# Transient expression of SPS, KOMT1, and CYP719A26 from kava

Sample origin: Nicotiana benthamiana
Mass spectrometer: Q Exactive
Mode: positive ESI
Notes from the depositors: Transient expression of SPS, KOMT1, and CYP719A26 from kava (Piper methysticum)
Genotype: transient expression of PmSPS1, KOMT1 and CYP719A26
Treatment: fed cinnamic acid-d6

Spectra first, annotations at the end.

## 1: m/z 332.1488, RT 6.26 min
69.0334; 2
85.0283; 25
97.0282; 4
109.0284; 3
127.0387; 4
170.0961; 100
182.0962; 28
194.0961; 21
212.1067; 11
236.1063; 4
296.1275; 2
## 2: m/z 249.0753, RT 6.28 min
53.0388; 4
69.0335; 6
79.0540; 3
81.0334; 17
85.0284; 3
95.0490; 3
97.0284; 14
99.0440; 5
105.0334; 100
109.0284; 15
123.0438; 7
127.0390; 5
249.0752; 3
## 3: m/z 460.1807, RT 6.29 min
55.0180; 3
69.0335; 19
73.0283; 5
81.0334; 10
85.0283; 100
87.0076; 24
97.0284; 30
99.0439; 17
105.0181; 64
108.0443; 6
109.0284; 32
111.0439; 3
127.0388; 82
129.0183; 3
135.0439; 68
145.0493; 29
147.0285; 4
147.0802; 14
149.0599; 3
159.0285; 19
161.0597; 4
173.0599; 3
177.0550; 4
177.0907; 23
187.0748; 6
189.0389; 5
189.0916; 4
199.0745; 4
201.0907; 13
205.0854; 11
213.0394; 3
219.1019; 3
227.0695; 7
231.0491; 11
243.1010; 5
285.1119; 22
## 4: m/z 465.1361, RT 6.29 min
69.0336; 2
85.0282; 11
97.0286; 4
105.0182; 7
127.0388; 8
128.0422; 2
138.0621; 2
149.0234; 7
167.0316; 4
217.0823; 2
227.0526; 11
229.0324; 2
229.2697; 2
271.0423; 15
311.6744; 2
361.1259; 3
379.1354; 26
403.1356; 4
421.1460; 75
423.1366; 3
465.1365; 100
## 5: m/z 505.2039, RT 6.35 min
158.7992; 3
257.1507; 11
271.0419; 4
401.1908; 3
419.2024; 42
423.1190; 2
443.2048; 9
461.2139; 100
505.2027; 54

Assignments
1 (332.1488): Ion C18H22NO5+, likely [M+H]+ of C18H21NO5; structure open.
Peak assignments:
- m/z 85.0283 C4H5O2+
- m/z 97.0282 C5H5O2+
- m/z 127.0387 C6H7O3+
- m/z 170.0961 C12H12N+
- m/z 182.0962 C13H12N+
- m/z 194.0961 C14H12N+
- m/z 212.1067 C14H14NO+
Structure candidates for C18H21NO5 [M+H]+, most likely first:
- 17% OCC1OC(Nc2ccc(-c3ccccc3)cc2)C(O)C(O)C1O (in silico)
- 83% none of these
2 (249.0753): Composition C13H13O5+; not identified further.
Peak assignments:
- m/z 53.0388 C4H5+
- m/z 69.0335 C4H5O+
- m/z 81.0334 C5H5O+
- m/z 97.0284 C5H5O2+
- m/z 99.0440 C5H7O2+
- m/z 105.0334 C7H5O+
- m/z 109.0284 C6H5O2+
- m/z 123.0438 C7H7O2+
- m/z 127.0390 C6H7O3+
- m/z 249.0752 C13H13O5+ precursor
Structure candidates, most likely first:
- 9% vacciniin, O=C(OCC1OC(O)C(O)C(O)C1O)c1ccccc1 as [M+H-2H2O]+
- 8% O=C(OC1COC2C(O)C(O)OC12)c1ccccc1 as [M+H-H2O]+
- 7% O=C(OC1C(O)C2COC(O2)C1O)c1ccccc1 as [M+H-H2O]+
- 5% O=C(OC1COC2C(=O)COC12)c1ccccc1 as [M+H]+
- 71% none of these
3 (460.1807): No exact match. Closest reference: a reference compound, Cc1cc(OC2OC(COC(=O)CC(=O)O)C(O)C(O)C2O)c(C(C)C)cc1O ([M+NH4]+ 432.1864), shifted by +27.9949 (+CO). So [M+NH4]+ of C20H26O11. The link is tentative.
Peak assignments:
- m/z 55.0180 C3H3O+
- m/z 69.0335 C4H5O+
- m/z 73.0283 C3H5O2+
- m/z 81.0334 C5H5O+
- m/z 85.0283 C4H5O2+
- m/z 87.0076 C3H3O3+
- m/z 97.0284 C5H5O2+
- m/z 99.0439 C5H7O2+
- m/z 105.0181 C3H5O4+
- m/z 108.0443 C6H6NO+
- m/z 109.0284 C6H5O2+
- m/z 127.0388 C6H7O3+
- m/z 129.0183 C5H5O4+
- m/z 145.0493 C6H9O4+
- m/z 147.0285 C5H7O5+
- m/z 149.0599 C9H9O2+
- m/z 159.0285 C6H7O5+
- m/z 177.0550 C10H9O3+
- m/z 177.0907 C11H13O2+
- m/z 189.0389 C7H9O6+
- m/z 213.0394 C9H9O6+
- m/z 219.1019 C13H15O3+
- m/z 231.0491 C9H11O7+
4 (465.1361): Ion C20H26NaO11+, likely [M+Na]+ of C20H26O11; structure open.
Peak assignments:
- m/z 85.0282 C4H5O2+
- m/z 97.0286 C5H5O2+
- m/z 105.0182 C3H5O4+
- m/z 127.0388 C6H7O3+
- m/z 149.0234 C8H5O3+
- m/z 167.0316 C6H8NaO4+
- m/z 227.0526 C8H12NaO6+
- m/z 271.0423 C9H12NaO8+
- m/z 361.1259 C17H22NaO7+
- m/z 379.1354 C17H24NaO8+
- m/z 403.1356 C19H24NaO8+
- m/z 421.1460 C19H26NaO9+
- m/z 465.1365 C20H26NaO11+ precursor
Structure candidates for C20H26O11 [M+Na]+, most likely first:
- 18% CC=Cc1cc(OC)c(OC2OC(COC(=O)CC(=O)O)C(O)C(O)C2O)c(OC)c1 (in silico)
- 82% none of these
5 (505.2039): Ion C24H34NaO10+, likely [M+Na]+ of C24H34O10; structure open. Likely class: Prenol lipids.
Peak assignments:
- m/z 257.1507 C15H22NaO2+
- m/z 419.2024 C21H32NaO7+
- m/z 461.2139 C23H34NaO8+
- m/z 505.2027 C24H34NaO10+ precursor
